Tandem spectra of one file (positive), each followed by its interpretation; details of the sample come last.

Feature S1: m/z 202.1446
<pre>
1) (156.139,1118) [C9H18NO+]
2) (144.081,502)
3) (138.056,919)
4) (132.970,899)
5) (132.102,3542) [C6H14NO2+]
6) (128.144,1449) [C8H18N+]
7) (126.055,592)
8) (118.087,1037) [C5H12NO2+]
9) (95.086,606) [C7H11+]
10) (86.097,10000) [C5H12N+]
11) (81.070,419) [C6H9+]
12) (72.081,1282) [C4H10N+]
13) (71.050,954) [C4H7O+]
14) (57.070,533) [C4H9+]
</pre>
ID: Ion C10H20NO3+, likely [M+H]+ of C10H19NO3; structure open. Class: Carboxylic acids and derivatives. (p = 0.94). Elutes at 3.1 min.
Chance of each structure for C10H19NO3 [M+H]+: C4:0 N-Acyl Leucine, CCCC(=O)NC(CC(C)C)C(=O)O, p=0.11; something else, p=0.89

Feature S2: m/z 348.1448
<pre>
1) (313.107,906) [C18H17O5+]
2) (296.100,2349)
3) (295.097,10000) [C18H15O4+]
4) (278.089,778)
5) (277.086,3203) [C18H13O3+]
6) (267.102,519) [C17H15O3+]
7) (253.086,1360) [C16H13O3+]
8) (147.044,681) [C9H7O2+]
9) (121.029,482) [C7H5O2+]
</pre>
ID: Ion C18H22NO6+, likely [M+NH4]+ of C18H18O6; structure open. (p = 0.98). Elutes at 3.0 min.
Chance of each structure for C18H18O6 [M+NH4]+: O=C(O)CCc1ccc(Oc2cc(CCC(=O)O)ccc2O)cc1, p=0.09; O=C(O)CCc1ccc(O)c(-c2cc(CCC(=O)O)ccc2O)c1, p=0.08; O=C(O)CC(c1cccc(O)c1)C(CC(=O)O)c1cccc(O)c1 (in silico), p=0.03; something else, p=0.80

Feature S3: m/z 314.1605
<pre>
1) (314.160,1427) [precursor]
2) (296.150,845) [C15H22NO5+]
3) (278.139,1295) [C15H20NO4+]
4) (250.144,482) [C14H20NO3+]
5) (236.128,1869) [C13H18NO3+]
6) (196.134,532) [C11H18NO2+]
7) (127.095,737)
8) (126.092,10000) [C7H12NO+]
9) (84.081,411) [C5H10N+]
10) (83.086,2725) [C6H11+]
11) (55.055,1458) [C4H7+]
</pre>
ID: The ion is C15H24NO6+. Class: Carboxylic acids and derivatives. (p = 0.97). Elutes at 3.1 min.

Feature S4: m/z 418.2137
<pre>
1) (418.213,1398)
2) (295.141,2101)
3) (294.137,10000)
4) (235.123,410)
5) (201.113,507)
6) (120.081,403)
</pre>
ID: No annotation. Elutes at 3.3 min.

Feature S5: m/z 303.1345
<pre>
1) (303.134,921) [precursor]
2) (286.127,1121)
3) (285.124,5742) [C16H17N2O3+]
4) (258.132,643)
5) (257.129,3960) [C15H17N2O2+]
6) (243.113,1763) [C14H15N2O2+]
7) (229.134,654) [C14H17N2O+]
8) (181.106,551)
9) (180.102,10000) [C10H14NO2+]
10) (124.076,1610) [C7H10NO+]
</pre>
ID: Ion C16H19N2O4+, likely [M+H]+ of C16H18N2O4; structure open. (p = 0.91). Elutes at 3.2 min.
Chance of each structure for C16H18N2O4 [M+H]+: C=CC1=C(C)C(=CC2=C(C)C(CCC(=O)O)C(=O)N2)NC1=O, p=0.17; something else, p=0.83

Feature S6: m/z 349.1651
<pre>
1) (332.158,2510)
2) (331.154,10000) [C19H23O5+]
3) (314.147,2157)
4) (313.144,7603) [C19H21O4+]
5) (296.137,676)
6) (296.100,1104)
7) (295.133,2651) [C19H19O3+]
8) (295.097,1162)
9) (278.089,411)
10) (277.123,598) [C19H17O2+]
11) (271.133,840) [C17H19O3+]
12) (270.157,434)
13) (269.154,1719) [C18H21O2+]
14) (254.126,476)
15) (253.123,2698) [C17H17O2+]
16) (251.143,425) [C18H19O+]
17) (245.117,1434) [C15H17O3+]
18) (227.107,1855) [C15H15O2+]
19) (211.076,411)
20) (209.097,615)
21) (199.076,988) [C13H11O2+]
22) (188.079,401)
23) (187.076,1483) [C12H11O2+]
24) (185.097,608) [C13H13O+]
25) (185.060,494) [C12H9O2+]
26) (183.117,1592) [C14H15+]
27) (183.081,1000) [C13H11O+]
28) (181.102,872) [C14H13+]
29) (169.065,1213) [C12H9O+]
30) (155.086,674) [C12H11+]
31) (144.089,696)
32) (143.086,4229) [C11H11+]
33) (141.070,440) [C11H9+]
</pre>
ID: Ion C19H25O6+, likely [M+H]+ of C19H24O6; structure open. (p = 0.85). Elutes at 3.0 min.

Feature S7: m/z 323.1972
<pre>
1) (306.190,421)
2) (305.186,1707) [C17H25N2O3+]
3) (245.165,849) [C15H21N2O+]
4) (181.106,566)
5) (180.102,6250) [C10H14NO2+]
6) (169.106,1006)
7) (168.102,10000) [C9H14NO2+]
8) (166.087,1935) [C9H12NO2+]
9) (156.102,751) [C8H14NO2+]
10) (150.092,587) [C9H12NO+]
11) (138.092,1014) [C8H12NO+]
12) (124.076,983) [C7H10NO+]
13) (109.084,462)
14) (108.081,6440) [C7H10N+]
15) (95.086,475) [C7H11+]
</pre>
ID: Ion formula probably C17H27N2O4+. (p = 0.64). Elutes at 3.1 min.

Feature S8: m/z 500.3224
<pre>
1) (336.189,681)
2) (335.186,3491)
3) (318.178,926)
4) (317.175,4424)
5) (300.167,981)
6) (299.164,4229)
7) (289.180,542)
8) (282.157,833)
9) (281.154,3740)
10) (271.169,598) [C18H23O2+]
11) (264.147,820)
12) (263.143,3411) [C19H19O+]
13) (257.154,2725) [C17H21O2+]
14) (253.159,1076) [C18H21O+]
15) (240.146,1672)
16) (239.143,10000) [C17H19O+]
17) (237.128,525) [C17H17O+]
18) (235.148,1107) [C18H19+]
19) (229.159,1176) [C16H21O+]
20) (221.133,2727) [C17H17+]
21) (215.143,1849) [C15H19O+]
22) (214.131,1488)
23) (213.128,9834) [C15H17O+]
24) (211.148,912) [C16H19+]
25) (197.133,820) [C15H17+]
26) (195.118,3037) [C15H15+]
27) (187.112,1844) [C13H15O+]
28) (185.133,1168) [C14H17+]
29) (185.096,1183) [C13H13O+]
30) (175.112,667) [C12H15O+]
31) (173.097,2598) [C12H13O+]
32) (171.117,557) [C13H15+]
33) (169.101,1851) [C13H13+]
34) (159.117,919) [C12H15+]
35) (157.101,597) [C12H13+]
36) (145.102,1098) [C11H13+]
</pre>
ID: Ion C26H46NO8+, likely [M+NH4]+ of C26H42O8; structure open. (p = 0.91). Elutes at 3.0 min.

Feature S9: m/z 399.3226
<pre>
1) (399.323,840) [precursor]
2) (381.311,1074) [C22H41N2O3+]
3) (363.301,1697) [C22H39N2O2+]
4) (346.295,1309)
5) (346.276,544) [C22H36NO2+]
6) (345.291,5752) [C22H37N2O+]
7) (329.267,1620)
8) (328.264,4319) [C22H34NO+]
9) (258.194,421)
10) (257.190,1427)
11) (241.192,2659) [C13H25N2O2+]
12) (224.165,1831) [C13H22NO2+]
13) (223.181,1214) [C13H23N2O+]
14) (215.180,1251) [C16H23+]
15) (173.097,507) [C12H13O+]
16) (155.118,680) [C8H15N2O+]
17) (147.066,452) [C6H11O4+]
18) (145.102,673) [C11H13+]
19) (138.092,865) [C8H12NO+]
20) (135.081,464) [C9H11O+]
21) (129.055,760) [C6H9O3+]
22) (126.092,583) [C7H12NO+]
23) (111.045,669) [C6H7O2+]
24) (101.060,515) [C5H9O2+]
25) (98.060,587) [C5H8NO+]
26) (95.086,615) [C7H11+]
27) (93.070,539) [C7H9+]
28) (89.108,477) [C4H13N2+]
29) (86.060,547) [C4H8NO+]
30) (81.070,1084) [C6H9+]
31) (72.081,10000) [C4H10N+]
32) (71.086,707) [C5H11+]
33) (70.065,2026) [C4H8N+]
34) (69.070,759) [C5H9+]
35) (67.055,706) [C5H7+]
36) (55.055,674) [C4H7+]
</pre>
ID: Ion C22H43N2O4+, likely [M+H]+ of C22H42N2O4; structure open. (p = 0.97). Elutes at 3.3 min.

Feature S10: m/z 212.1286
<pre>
1) (212.128,5488) [precursor]
2) (195.123,734)
3) (194.118,3960) [C11H16NO2+]
4) (167.155,879)
5) (166.123,3003) [C10H16NO+]
6) (154.086,582) [C8H12NO2+]
7) (152.108,1110) [C9H14NO+]
8) (141.139,2072)
9) (138.128,1371) [C9H16N+]
10) (135.117,821) [C10H15+]
11) (135.081,674) [C9H11O+]
12) (127.095,682)
13) (126.128,792) [C8H16N+]
14) (126.092,10000) [C7H12NO+]
15) (125.097,945) [C8H13O+]
16) (125.060,559) [C7H9O2+]
17) (124.112,1030) [C8H14N+]
18) (121.102,684) [C9H13+]
19) (114.055,670) [C5H8NO2+]
20) (109.065,554) [C7H9O+]
21) (107.086,1154) [C8H11+]
22) (100.112,699) [C6H14N+]
23) (98.096,678) [C6H12N+]
24) (97.101,954) [C7H13+]
25) (97.065,767) [C6H9O+]
26) (96.081,798) [C6H10N+]
27) (93.070,856) [C7H9+]
28) (89.060,950)
29) (88.076,3911) [C4H10NO+]
30) (83.086,6504) [C6H11+]
31) (83.049,847) [C5H7O+]
32) (83.022,591)
33) (81.070,966) [C6H9+]
34) (72.081,1068) [C4H10N+]
35) (70.065,670) [C4H8N+]
36) (55.055,3792) [C4H7+]
</pre>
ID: The ion is C11H18NO3+. (p = 1.00). Elutes at 3.1 min.

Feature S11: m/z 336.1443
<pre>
1) (210.113,1377) [C11H16NO3+]
2) (210.085,1477)
3) (209.081,10000) [C11H13O4+]
4) (191.071,927) [C11H11O3+]
5) (149.060,2593) [C9H9O2+]
6) (137.060,2581) [C8H9O2+]
</pre>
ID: The ion is C17H22NO6+. (p = 0.95). Elutes at 3.1 min.

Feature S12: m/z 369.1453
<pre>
1) (323.140,1239) [C19H19N2O3+]
2) (205.098,3228) [C11H13N2O2+]
3) (189.075,1094)
4) (188.071,10000) [C11H10NO2+]
5) (160.095,550)
6) (159.092,4270) [C10H11N2+]
7) (146.060,1497) [C9H8NO+]
8) (132.081,408) [C9H10N+]
9) (130.066,756) [C9H8N+]
10) (123.044,2316) [C7H7O2+]
</pre>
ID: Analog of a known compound (O=C(CCc1ccccc1)NC(Cc1c[nH]c2ccccc12)C(=O)O); mass difference +31.9898, +O2. That gives C20H20N2O5 ([M+H]+). Likely change: two more oxygens. The formula is firmer than the structure. Elutes at 3.2 min.

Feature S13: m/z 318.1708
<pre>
1) (318.170,837) [precursor]
2) (301.155,1815)
3) (291.170,459)
4) (273.160,2908)
5) (231.149,519)
6) (217.086,474) [C13H13O3+]
7) (194.082,5718) [C10H12NO3+]
8) (176.071,405) [C10H10NO2+]
9) (167.090,598)
10) (166.087,10000) [C9H12NO2+]
11) (149.079,447)
12) (148.076,9365) [C9H10NO+]
13) (124.076,428) [C7H10NO+]
14) (123.044,1193) [C7H7O2+]
</pre>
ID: The ion is C18H24NO4+. (p = 0.98). Elutes at 3.2 min.

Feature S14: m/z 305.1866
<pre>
1) (305.186,1326) [precursor]
2) (245.165,1495) [C15H21N2O+]
3) (181.106,1021)
4) (180.102,10000) [C10H14NO2+]
5) (168.102,433) [C9H14NO2+]
6) (166.087,2844) [C9H12NO2+]
7) (138.092,1586) [C8H12NO+]
8) (124.076,731) [C7H10NO+]
9) (108.081,690) [C7H10N+]
10) (95.086,686) [C7H11+]
</pre>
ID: The ion is C17H25N2O3+. (p = 0.98). Elutes at 3.1 min.

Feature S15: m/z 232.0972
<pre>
1) (232.097,490) [precursor]
2) (187.095,1250)
3) (186.092,10000) [C12H12NO+]
4) (174.092,555) [C11H12NO+]
5) (158.097,1644) [C11H12N+]
6) (91.054,1968) [C7H7+]
</pre>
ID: Ion C13H14NO3+, likely [M+H]+ of C13H13NO3; structure open. (p = 0.89). Elutes at 3.0 min.

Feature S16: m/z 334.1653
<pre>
1) (317.175,464)
2) (299.164,507)
3) (282.121,2051)
4) (281.151,624)
5) (281.117,10000) [C18H17O3+]
6) (264.110,416)
7) (263.143,420)
8) (263.107,1580) [C18H15O2+]
9) (257.154,417) [C17H21O2+]
10) (239.143,1350) [C17H19O+]
11) (239.107,490) [C16H15O2+]
12) (215.143,459) [C15H19O+]
13) (213.128,1553) [C15H17O+]
14) (211.149,409) [C16H19+]
15) (205.086,1326) [C12H13O3+]
16) (195.117,456) [C15H15+]
17) (187.112,539) [C13H15O+]
18) (187.076,2074) [C12H11O2+]
19) (173.096,516) [C12H13O+]
20) (169.102,491) [C13H13+]
21) (161.060,665) [C10H9O2+]
22) (159.117,479) [C12H15+]
23) (145.101,461) [C11H13+]
24) (145.065,983) [C10H9O+]
25) (143.086,519) [C11H11+]
26) (134.068,457)
27) (133.065,5439) [C9H9O+]
28) (131.086,426) [C10H11+]
29) (107.049,2563) [C7H7O+]
</pre>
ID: Ion C18H24NO5+, likely [M+NH4]+ of C18H20O5; structure open. (p = 0.98). Elutes at 3.0 min.

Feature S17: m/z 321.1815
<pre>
1) (321.181,905) [precursor]
2) (304.174,527)
3) (303.171,2930) [C17H23N2O3+]
4) (293.186,794) [C16H25N2O3+]
5) (285.160,407) [C17H21N2O2+]
6) (276.179,678)
7) (275.176,3735) [C16H23N2O2+]
8) (261.160,503) [C15H21N2O2+]
9) (233.165,703) [C14H21N2O+]
10) (196.098,2452) [C10H14NO3+]
11) (179.090,627)
12) (178.087,5435) [C10H12NO2+]
13) (169.106,1169)
14) (168.102,10000) [C9H14NO2+]
15) (151.095,922)
16) (150.092,7510) [C9H12NO+]
17) (136.076,1674) [C8H10NO+]
18) (126.092,4370) [C7H12NO+]
19) (109.084,447)
20) (108.081,5322) [C7H10N+]
21) (83.086,1823) [C6H11+]
22) (55.055,902) [C4H7+]
</pre>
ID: The ion is C17H25N2O4+. (p = 1.00). Elutes at 3.3 min.

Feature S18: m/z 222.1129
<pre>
1) (222.113,453) [precursor]
2) (200.973,544)
3) (176.107,740) [C11H14NO+]
4) (167.090,442)
5) (166.087,3867) [C9H12NO2+ from *NC(Cc1ccccc1)C(=O)O]
6) (159.969,401)
7) (155.975,431)
8) (141.959,435)
9) (121.084,958)
10) (120.081,10000) [C8H10N+ phenylalanine immonium]
11) (113.964,498)
</pre>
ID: Level 2: C12H15NO3 | [M+H]+ | CCC(=O)NC(Cc1ccccc1)C(=O)O Isomers are not excluded. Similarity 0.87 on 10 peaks. Elutes at 3.0 min.

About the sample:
Organism: Homo sapiens
MS platform: Q Exactive
Preparation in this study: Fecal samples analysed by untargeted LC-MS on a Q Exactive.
Material: feces
Clinical group: inflammatory bowel disease
Dataset: IBD Stool Samples Metabolomics
Tags: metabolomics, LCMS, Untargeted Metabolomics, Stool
